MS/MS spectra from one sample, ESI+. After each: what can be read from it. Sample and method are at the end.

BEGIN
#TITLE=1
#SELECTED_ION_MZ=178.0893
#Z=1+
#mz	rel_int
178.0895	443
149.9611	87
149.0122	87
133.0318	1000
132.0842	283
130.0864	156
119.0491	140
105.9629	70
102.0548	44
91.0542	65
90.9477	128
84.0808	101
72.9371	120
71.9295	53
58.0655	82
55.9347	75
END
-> Likely formula C7H15NO2S ([M+H]+, ion C7H16NO2S+). Likely class: Carboxylic acids and derivatives. Estimated probability 1.00. RT 1.2 min.
Candidates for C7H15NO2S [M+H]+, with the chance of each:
2-(ethylamino)-4-methylsulfanylbutanoic acid, CCNC(CCSC)C(=O)O (0.11)
other (0.89)
Fragment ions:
58.0655 C3H8N+
84.0808 C5H10N+ loss of C2H6O2S
91.0542 C7H7+ loss of H9NO2S
102.0548 C4H8NO2+ loss of C3H8S
130.0864 C6H12NO2+ loss of CH4S
132.0842 C6H14NS+ loss of CH2O2
133.0318 C5H9O2S+ loss of C2H7N
178.0895 precursor

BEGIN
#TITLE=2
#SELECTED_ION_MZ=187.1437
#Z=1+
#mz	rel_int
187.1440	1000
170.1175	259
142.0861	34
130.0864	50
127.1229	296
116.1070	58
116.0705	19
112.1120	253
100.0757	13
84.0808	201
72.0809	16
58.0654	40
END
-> Likely formula C9H18N2O2 ([M+H]+, ion C9H19N2O2+). Estimated probability 0.93. RT 0.6 min.
Candidates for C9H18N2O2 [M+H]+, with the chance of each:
2-[1-(3-aminopropyl)pyrrolidin-2-yl]acetic acid, NCCCN1CCCC1CC(=O)O (0.44)
other (0.56)
Fragment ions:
58.0654 C3H8N+
72.0809 C4H10N+
84.0808 C5H10N+
100.0757 C5H10NO+ loss of C4H9NO
112.1120 C7H14N+ loss of C2H5NO2
116.0705 C5H10NO2+ loss of C4H9N
116.1070 C6H14NO+ loss of C3H5NO
127.1229 C7H15N2+ loss of C2H4O2
130.0864 C6H12NO2+ loss of C3H7N
142.0861 C7H12NO2+ loss of C2H7N
170.1175 C9H16NO2+ loss of NH3
187.1440 precursor

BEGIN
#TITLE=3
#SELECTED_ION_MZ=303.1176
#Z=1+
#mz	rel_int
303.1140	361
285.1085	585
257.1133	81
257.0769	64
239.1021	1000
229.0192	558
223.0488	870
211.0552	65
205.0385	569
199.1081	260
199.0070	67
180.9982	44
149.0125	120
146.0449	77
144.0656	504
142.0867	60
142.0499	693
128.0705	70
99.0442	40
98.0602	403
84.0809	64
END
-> The ion is C12H19N2O7+. Estimated probability 0.98. RT 0.9 min.
Candidates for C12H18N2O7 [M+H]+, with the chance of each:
Bicyclomycin, C=C1CCOC2(C(O)C(C)(O)CO)N=C(O)C1(O)N=C2O (0.34)
other (0.66)
Fragment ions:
84.0809 C5H10N+
98.0602 C5H8NO+
99.0442 C5H7O2+
128.0705 C6H10NO2+
142.0499 C6H8NO3+
142.0867 C7H12NO2+
144.0656 C6H10NO3+
146.0449 C5H8NO4+
199.1081 C9H15N2O3+
211.0552 C5H11N2O7+ loss of C7H8
239.1021 C11H15N2O4+ loss of CH2O2 + H2O
257.0769 C10H13N2O6+ loss of C2H6O
257.1133 C11H17N2O5+ loss of CH2O2
285.1085 C12H17N2O6+ loss of H2O

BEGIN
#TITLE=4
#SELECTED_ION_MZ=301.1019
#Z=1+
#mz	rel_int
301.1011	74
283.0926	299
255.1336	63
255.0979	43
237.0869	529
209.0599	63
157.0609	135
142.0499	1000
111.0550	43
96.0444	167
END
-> Likely formula C12H16N2O7 ([M+H]+, ion C12H17N2O7+). Estimated probability 0.82. RT 0.8 min.
Fragment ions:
96.0444 C5H6NO+
111.0550 C5H7N2O+
142.0499 C6H8NO3+
157.0609 C6H9N2O3+
237.0869 C11H13N2O4+ loss of CH2O2 + H2O
255.0979 C11H15N2O5+ loss of CH2O2
283.0926 C12H15N2O6+ loss of H2O
301.1011 precursor

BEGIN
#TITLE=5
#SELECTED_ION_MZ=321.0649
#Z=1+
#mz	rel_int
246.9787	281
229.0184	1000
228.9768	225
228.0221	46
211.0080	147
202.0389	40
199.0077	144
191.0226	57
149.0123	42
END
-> No confident match or formula. RT 1.1 min.

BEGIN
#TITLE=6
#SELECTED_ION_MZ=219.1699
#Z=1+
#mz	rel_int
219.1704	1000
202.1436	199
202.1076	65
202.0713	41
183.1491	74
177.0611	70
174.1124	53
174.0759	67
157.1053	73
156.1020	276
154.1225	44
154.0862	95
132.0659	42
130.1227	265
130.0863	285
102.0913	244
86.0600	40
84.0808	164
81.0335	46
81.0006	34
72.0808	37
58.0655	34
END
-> The ion is C10H23N2O3+. Estimated probability 0.92. RT 0.7 min.
Fragment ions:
58.0655 C3H8N+
72.0808 C4H10N+
81.0335 C5H5O+
84.0808 C5H10N+
86.0600 C4H8NO+
102.0913 C5H12NO+
130.0863 C6H12NO2+ loss of C4H11NO
130.1227 C7H16NO+ loss of C3H7NO2
132.0659 C5H10NO3+ loss of C5H13N
154.1225 C9H16NO+ loss of CH7NO2
156.1020 C8H14NO2+ loss of C2H9NO
174.1124 C8H16NO3+ loss of C2H7N
183.1491 C10H19N2O+ loss of 2 H2O
202.1436 C10H20NO3+ loss of NH3
219.1704 precursor

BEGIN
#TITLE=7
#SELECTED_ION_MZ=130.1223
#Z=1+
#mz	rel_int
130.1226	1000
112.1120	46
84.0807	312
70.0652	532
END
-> The ion is C7H16NO+. Estimated probability 1.00. RT 0.7 min.
Fragment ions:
70.0652 C4H8N+ loss of C3H8O
84.0807 C5H10N+ loss of C2H6O
112.1120 C7H14N+ loss of H2O
130.1226 precursor

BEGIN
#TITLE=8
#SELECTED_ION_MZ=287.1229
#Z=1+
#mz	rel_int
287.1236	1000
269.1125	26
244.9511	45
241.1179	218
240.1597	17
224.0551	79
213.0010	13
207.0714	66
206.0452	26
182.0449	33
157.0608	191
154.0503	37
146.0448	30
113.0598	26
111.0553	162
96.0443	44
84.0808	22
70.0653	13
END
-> Tentative composition C12H19N2O6+. Estimated probability 0.84. RT 0.8 min.
Fragment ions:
70.0653 C4H8N+
84.0808 C5H10N+
96.0443 C5H6NO+
111.0553 C5H7N2O+
146.0448 C5H8NO4+
154.0503 C7H8NO3+
157.0608 C6H9N2O3+
182.0449 C8H8NO4+
206.0452 C10H8NO4+ loss of C2H11NO2
224.0551 C10H10NO5+ loss of C2H9NO
241.1179 C11H17N2O4+ loss of CH2O2
269.1125 C12H17N2O5+ loss of H2O
287.1236 precursor

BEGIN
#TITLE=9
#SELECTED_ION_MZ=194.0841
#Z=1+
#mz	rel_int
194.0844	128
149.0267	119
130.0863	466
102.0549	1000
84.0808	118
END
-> Likely formula C7H15NO3S ([M+H]+, ion C7H16NO3S+). Estimated probability 0.98. RT 0.7 min.
Candidates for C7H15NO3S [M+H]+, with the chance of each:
CCNC(CCS(C)=O)C(=O)O (in silico) (0.19)
other (0.81)
Fragment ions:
84.0808 C5H10N+
102.0549 C4H8NO2+ loss of C3H8OS
130.0863 C6H12NO2+ loss of CH4OS
149.0267 C5H9O3S+ loss of C2H7N
194.0844 precursor

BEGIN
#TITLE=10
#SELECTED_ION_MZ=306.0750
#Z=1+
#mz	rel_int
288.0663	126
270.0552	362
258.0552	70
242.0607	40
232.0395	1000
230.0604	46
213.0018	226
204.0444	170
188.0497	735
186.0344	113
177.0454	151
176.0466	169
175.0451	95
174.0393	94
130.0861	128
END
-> The ion is best explained as C18H12NO4+. RT 1.0 min.
Fragment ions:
176.0466 C10H8O3+•
288.0663 C18H10NO3+ loss of H2O

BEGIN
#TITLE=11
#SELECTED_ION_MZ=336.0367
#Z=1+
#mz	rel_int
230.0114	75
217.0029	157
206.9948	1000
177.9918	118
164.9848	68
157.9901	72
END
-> No annotation. RT 1.1 min.

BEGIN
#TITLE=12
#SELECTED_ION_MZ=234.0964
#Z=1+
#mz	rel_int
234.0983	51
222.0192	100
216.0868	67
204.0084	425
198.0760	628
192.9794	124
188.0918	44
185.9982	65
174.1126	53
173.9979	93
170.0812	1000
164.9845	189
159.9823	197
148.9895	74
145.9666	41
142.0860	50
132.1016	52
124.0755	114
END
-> Likely formula C9H15NO6 ([M+H]+, ion C9H16NO6+). Likely class: Carboxylic acids and derivatives. Estimated probability 0.99. RT 0.9 min.
Candidates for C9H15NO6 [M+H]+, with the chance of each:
NC(CC(CCCC(=O)O)C(=O)O)C(=O)O (in silico) (0.11)
NC(CCC(CCC(=O)O)C(=O)O)C(=O)O (in silico) (0.03)
other (0.86)
Fragment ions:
124.0755 C7H10NO+
132.1016 C6H14NO2+
142.0860 C7H12NO2+ loss of C2H4O4
170.0812 C8H12NO3+ loss of CH2O2 + H2O
188.0918 C8H14NO4+ loss of CH2O2
198.0760 C9H12NO4+ loss of 2 H2O
216.0868 C9H14NO5+ loss of H2O
234.0983 precursor

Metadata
Organism: Gorilla gorilla
MS platform: Q Exactive
This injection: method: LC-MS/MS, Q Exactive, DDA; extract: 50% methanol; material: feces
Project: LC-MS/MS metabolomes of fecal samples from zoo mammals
